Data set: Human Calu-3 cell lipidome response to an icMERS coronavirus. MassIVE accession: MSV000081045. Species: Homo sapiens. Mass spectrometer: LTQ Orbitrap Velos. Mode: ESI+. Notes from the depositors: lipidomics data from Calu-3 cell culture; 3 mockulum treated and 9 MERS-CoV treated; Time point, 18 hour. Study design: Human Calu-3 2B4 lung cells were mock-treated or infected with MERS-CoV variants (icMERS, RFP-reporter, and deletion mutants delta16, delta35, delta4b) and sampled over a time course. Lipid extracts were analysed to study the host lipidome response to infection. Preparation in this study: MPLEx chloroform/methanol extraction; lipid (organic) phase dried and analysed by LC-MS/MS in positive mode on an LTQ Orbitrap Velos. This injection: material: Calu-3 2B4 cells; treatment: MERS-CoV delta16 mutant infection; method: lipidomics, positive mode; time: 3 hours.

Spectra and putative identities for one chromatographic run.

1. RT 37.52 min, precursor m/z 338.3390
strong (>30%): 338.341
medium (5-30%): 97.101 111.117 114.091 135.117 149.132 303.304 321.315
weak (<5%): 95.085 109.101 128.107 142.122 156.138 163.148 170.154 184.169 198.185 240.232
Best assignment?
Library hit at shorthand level: FA 22:1 amide | C22H43NO | [M+H]+.
Assigned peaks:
  97.101: C7H13+
  109.101: C8H13+
  111.117: C8H15+
  114.091: C6H12NO+
  128.107: C7H14NO+
  135.117: C10H15+
  142.122: C8H16NO+
  149.132: C11H17+
  156.138: C9H18NO+
  163.148: C12H19+
  170.154: C10H20NO+
  184.169: C11H22NO+
  198.185: C12H24NO+
  240.232: C15H30NO+ loss of C7H14
  303.304: C22H39+ loss of H2O + NH3
  321.315: C22H41O+ loss of NH3
  338.341: C22H44NO+ (precursor)

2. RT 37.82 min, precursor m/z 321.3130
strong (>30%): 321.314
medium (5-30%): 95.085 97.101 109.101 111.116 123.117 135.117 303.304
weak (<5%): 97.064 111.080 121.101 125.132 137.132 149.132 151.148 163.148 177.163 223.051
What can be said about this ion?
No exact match. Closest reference: Lactobacillic acid, CCCCCCC1CC1CCCCCCCCCC(=O)O ([M+H-H2O]+ 279.2682), shifted by +42.0470 (+C3H6). (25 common, 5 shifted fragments) Ion formula C22H41O+.
Assigned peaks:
  95.085: C7H11+
  97.064: C6H9O+
  97.101: C7H13+
  109.101: C8H13+
  111.080: C7H11O+
  111.116: C8H15+
  121.101: C9H13+
  123.117: C9H15+
  125.132: C9H17+
  135.117: C10H15+
  137.132: C10H17+
  149.132: C11H17+
  151.148: C11H19+
  163.148: C12H19+
  177.163: C13H21+
  303.304: C22H39+ loss of H2O
  321.314: C22H41O+ (precursor)

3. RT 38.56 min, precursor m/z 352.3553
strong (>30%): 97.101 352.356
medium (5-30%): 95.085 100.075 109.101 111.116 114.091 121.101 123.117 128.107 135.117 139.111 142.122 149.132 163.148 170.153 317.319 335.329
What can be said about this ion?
Ion C23H46NO+, likely [M+H]+ of C23H45NO; structure open. Class: Fatty Acyls.
Assigned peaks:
  95.085: C7H11+
  97.101: C7H13+
  100.075: C5H10NO+
  109.101: C8H13+
  111.116: C8H15+
  114.091: C6H12NO+
  121.101: C9H13+
  123.117: C9H15+
  128.107: C7H14NO+
  135.117: C10H15+
  139.111: C9H15O+
  142.122: C8H16NO+
  149.132: C11H17+
  163.148: C12H19+
  170.153: C10H20NO+
  317.319: C23H41+ loss of H2O + NH3
  335.329: C23H43O+ loss of NH3
  352.356: C23H46NO+ (precursor)

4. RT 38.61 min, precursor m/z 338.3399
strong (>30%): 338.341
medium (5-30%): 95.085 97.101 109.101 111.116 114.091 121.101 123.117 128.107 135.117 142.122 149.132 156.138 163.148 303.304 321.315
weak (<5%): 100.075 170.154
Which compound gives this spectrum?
C22H43NO, seen as [M+H]+: FA 22:1 amide.
Assigned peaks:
  97.101: C7H13+
  109.101: C8H13+
  111.116: C8H15+
  114.091: C6H12NO+
  121.101: C9H13+
  123.117: C9H15+
  128.107: C7H14NO+
  135.117: C10H15+
  142.122: C8H16NO+
  149.132: C11H17+
  156.138: C9H18NO+
  163.148: C12H19+
  170.154: C10H20NO+
  303.304: C22H39+ loss of H2O + NH3
  321.315: C22H41O+ loss of NH3
  338.341: C22H44NO+ (precursor)

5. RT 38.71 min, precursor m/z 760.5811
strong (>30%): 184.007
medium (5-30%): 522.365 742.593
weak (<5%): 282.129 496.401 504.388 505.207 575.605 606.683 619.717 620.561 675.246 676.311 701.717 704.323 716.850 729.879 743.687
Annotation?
The ion is C42H83NO8P+.
